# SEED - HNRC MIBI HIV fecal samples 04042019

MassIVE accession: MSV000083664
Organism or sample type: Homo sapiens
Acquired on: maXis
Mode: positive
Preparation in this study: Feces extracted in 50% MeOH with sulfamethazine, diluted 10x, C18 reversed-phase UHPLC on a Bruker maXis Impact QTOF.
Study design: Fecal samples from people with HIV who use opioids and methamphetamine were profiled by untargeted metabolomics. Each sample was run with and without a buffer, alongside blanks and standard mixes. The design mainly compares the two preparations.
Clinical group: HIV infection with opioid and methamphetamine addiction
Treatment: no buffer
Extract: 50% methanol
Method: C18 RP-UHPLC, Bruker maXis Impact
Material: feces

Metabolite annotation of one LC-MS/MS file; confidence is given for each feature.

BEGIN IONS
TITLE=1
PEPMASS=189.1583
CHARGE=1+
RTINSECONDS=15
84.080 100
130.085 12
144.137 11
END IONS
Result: [M+H]+, C9H20N2O2, C[N+](C)(C)CCCCC(N)C(=O)[O-], Nepsilon,nepsilon,nepsilon-trimethyllysine [level 2]. Compound class: Carboxylic acids and derivatives.
Peak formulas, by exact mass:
- 84.080 C5H10N+
- 144.137 C8H18NO+ (loss of CH3NO)

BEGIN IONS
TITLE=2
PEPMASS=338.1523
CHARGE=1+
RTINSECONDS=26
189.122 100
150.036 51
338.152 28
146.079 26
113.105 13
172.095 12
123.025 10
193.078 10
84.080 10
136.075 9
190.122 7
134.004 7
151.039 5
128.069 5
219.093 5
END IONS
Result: Ion C16H24N3O3S+, likely [M+H]+ of C16H23N3O3S; structure open.
Peak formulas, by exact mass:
- 84.080 C5H10N+
- 123.025 C7H7S+
- 128.069 C6H10NO2+
- 136.075 C8H10NO+
- 150.036 C8H8NS+
- 189.122 C8H17N2O3+
- 193.078 C10H13N2S+
- 219.093 C12H15N2S+
- 338.152 C16H24N3O3S+ (precursor)

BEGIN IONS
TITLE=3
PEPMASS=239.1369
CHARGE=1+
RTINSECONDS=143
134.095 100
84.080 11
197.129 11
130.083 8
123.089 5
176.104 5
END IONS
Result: Ion C12H19N2O3+, likely [M+H]+ of C12H18N2O3; structure open. Class: Carboxylic acids and derivatives.
Peak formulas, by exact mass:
- 84.080 C5H10N+
- 197.129 C10H17N2O2+ (loss of C2H2O)
Possible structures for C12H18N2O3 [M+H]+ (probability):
- CC(=O)NC(CCCCn1cccc1)C(=O)O (in silico): 13%
- CC(=O)c1cccn1CCCCC(N)C(=O)O (in silico): 6%
- something else: 81%

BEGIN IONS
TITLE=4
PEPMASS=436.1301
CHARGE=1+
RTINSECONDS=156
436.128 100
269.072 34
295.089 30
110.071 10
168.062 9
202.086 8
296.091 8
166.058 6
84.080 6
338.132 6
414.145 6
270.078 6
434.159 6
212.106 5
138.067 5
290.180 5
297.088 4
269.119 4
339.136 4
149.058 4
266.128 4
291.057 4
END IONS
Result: Ion C21H23N3NaO4S+, likely [M+Na]+ of C21H23N3O4S; structure open. Class: Benzothiazepines. Another ion of the same compound would help confirm this.
Peak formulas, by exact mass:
- 84.080 C5H10N+
- 110.071 C5H8N3+
- 138.067 C6H8N3O+
- 149.058 C7H10NaO2+
- 166.058 C5H9N3NaO2+
- 168.062 C6H11NNaO3+
- 436.128 C21H23N3NaO4S+ (precursor)

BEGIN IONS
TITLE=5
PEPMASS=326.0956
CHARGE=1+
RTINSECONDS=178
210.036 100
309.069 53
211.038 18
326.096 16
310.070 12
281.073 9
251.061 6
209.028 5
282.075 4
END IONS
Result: Ion C17H16N3O2S+; neutral C17H15N3O2S, RDBE 12; structure open.
Peak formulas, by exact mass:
- 210.036 C13H8NS+
- 251.061 C15H11N2S+ (loss of C2H5NO2)
- 281.073 C16H13N2OS+ (loss of CH3NO)
- 309.069 C17H13N2O2S+ (loss of NH3)
- 326.096 C17H16N3O2S+ (precursor)

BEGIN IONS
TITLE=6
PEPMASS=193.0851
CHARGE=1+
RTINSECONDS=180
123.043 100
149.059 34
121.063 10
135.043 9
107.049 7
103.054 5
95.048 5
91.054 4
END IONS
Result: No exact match. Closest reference: Cuminaldehyde, CC(C)c1ccc(C=O)cc1 ([M+H]+ 149.0961), shifted by +43.9898 (+CO2). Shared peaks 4, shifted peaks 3. Ion C11H13O3+, neutral C11H12O3. The scaffold is a hypothesis.
Peak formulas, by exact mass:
- 91.054 C7H7+
- 95.048 C6H7O+ (loss of C5H6O2)
- 103.054 C8H7+ (loss of C3H6O3)
- 107.049 C7H7O+ (loss of C4H6O2)
- 123.043 C7H7O2+ (loss of C4H6O)
- 135.043 C8H7O2+ (loss of C3H6O)
- 149.059 C9H9O2+ (loss of C2H4O)

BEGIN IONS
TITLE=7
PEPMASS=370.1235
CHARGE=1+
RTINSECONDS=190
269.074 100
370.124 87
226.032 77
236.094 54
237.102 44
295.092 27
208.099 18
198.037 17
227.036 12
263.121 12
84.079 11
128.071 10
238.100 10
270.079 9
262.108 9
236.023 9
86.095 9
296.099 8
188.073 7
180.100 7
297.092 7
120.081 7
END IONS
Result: Ion C16H21FN3O4S+; neutral C16H20FN3O4S, RDBE 8; structure open.
Peak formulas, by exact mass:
- 86.095 C5H12N+
- 128.071 C6H10NO2+
- 188.073 C8H14NO2S+
- 236.094 C9H18NO4S+
- 295.092 C14H16FN2O2S+ (loss of C2H5NO2)
- 370.124 C16H21FN3O4S+ (precursor)

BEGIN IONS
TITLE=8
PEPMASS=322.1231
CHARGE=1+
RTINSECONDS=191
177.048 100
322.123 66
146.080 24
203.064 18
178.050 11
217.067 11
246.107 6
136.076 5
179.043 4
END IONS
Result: Ion C15H20N3O3S+, likely [M+H]+ of C15H19N3O3S; structure open. Class: Diazinanes.
Peak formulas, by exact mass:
- 136.076 C8H10NO+
- 146.080 C6H12NO3+
- 177.048 C9H9N2S+
- 203.064 C11H11N2S+
- 217.067 C13H13OS+
- 246.107 C13H16N3S+ (loss of C2H4O3)
- 322.123 C15H20N3O3S+ (precursor)
Possible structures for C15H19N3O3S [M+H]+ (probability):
- O=C(O)COCCN1CCN(c2nsc3ccccc23)CC1 (in silico): 23%
- something else: 77%

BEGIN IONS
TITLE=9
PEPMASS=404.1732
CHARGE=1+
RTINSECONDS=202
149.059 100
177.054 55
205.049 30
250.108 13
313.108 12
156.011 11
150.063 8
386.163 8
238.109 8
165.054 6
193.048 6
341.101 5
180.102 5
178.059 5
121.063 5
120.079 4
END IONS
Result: Ion formula C21H26NO7+; adduct and structure open.
Peak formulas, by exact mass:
- 120.079 C8H10N+
- 121.063 C8H9O+
- 149.059 C9H9O2+
- 165.054 C9H9O3+
- 177.054 C10H9O3+
- 180.102 C10H14NO2+
- 193.048 C10H9O4+
- 205.049 C11H9O4+
- 238.109 C12H16NO4+
- 250.108 C13H16NO4+
- 313.108 C18H17O5+ (loss of C3H9NO2)
- 341.101 C19H17O6+ (loss of C2H9NO)

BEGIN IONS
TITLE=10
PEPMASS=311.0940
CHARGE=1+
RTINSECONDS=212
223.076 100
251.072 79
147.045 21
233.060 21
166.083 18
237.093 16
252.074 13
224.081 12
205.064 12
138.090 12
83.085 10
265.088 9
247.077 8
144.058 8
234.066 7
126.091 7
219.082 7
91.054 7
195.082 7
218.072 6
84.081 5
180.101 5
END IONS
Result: Ion formula C18H15O5+; adduct and structure open.
Peak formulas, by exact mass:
- 91.054 C7H7+
- 205.064 C15H9O+
- 219.082 C16H11O+ (loss of C2H4O4)
- 223.076 C15H11O2+ (loss of C3H4O3)
- 233.060 C16H9O2+ (loss of C2H6O3)
- 251.072 C16H11O3+ (loss of C2H4O2)

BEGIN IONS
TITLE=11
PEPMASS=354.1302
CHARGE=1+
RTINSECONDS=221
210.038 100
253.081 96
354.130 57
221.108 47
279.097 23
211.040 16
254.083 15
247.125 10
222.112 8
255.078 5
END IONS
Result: Ion C19H20N3O2S+, likely [M+H]+ of C19H19N3O2S; structure open. Class: Benzothiazepines.
Peak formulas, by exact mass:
- 210.038 C13H8NS+
- 221.108 C15H13N2+
- 253.081 C15H13N2S+
- 279.097 C17H15N2S+ (loss of C2H5NO2)
- 354.130 C19H20N3O2S+ (precursor)
Possible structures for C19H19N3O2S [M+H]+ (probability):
- O=C(O)CN1CCN(C2=Nc3ccccc3Sc3ccccc32)CC1 (in silico): 21%
- something else: 79%

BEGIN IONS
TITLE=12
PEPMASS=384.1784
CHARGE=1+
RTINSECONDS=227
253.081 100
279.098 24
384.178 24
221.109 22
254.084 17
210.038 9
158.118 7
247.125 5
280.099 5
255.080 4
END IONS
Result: Quetiapine, OCCOCCN1CCN(C2=Nc3ccccc3Sc3ccccc32)CC1; C21H25N3O2S, [M+H]+. No standard was run. Class: Benzothiazepines.
Peak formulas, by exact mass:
- 158.118 C8H16NO2+
- 210.038 C13H8NS+ (piece *C1=Nc2ccccc2Sc2ccccc21)
- 253.081 C15H13N2S+
- 384.178 C21H26N3O2S+ (precursor)
Possible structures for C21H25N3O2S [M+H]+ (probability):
- Quetiapine, OCCOCCN1CCN(C2=Nc3ccccc3Sc3ccccc32)CC1: 94%
- something else: 6%
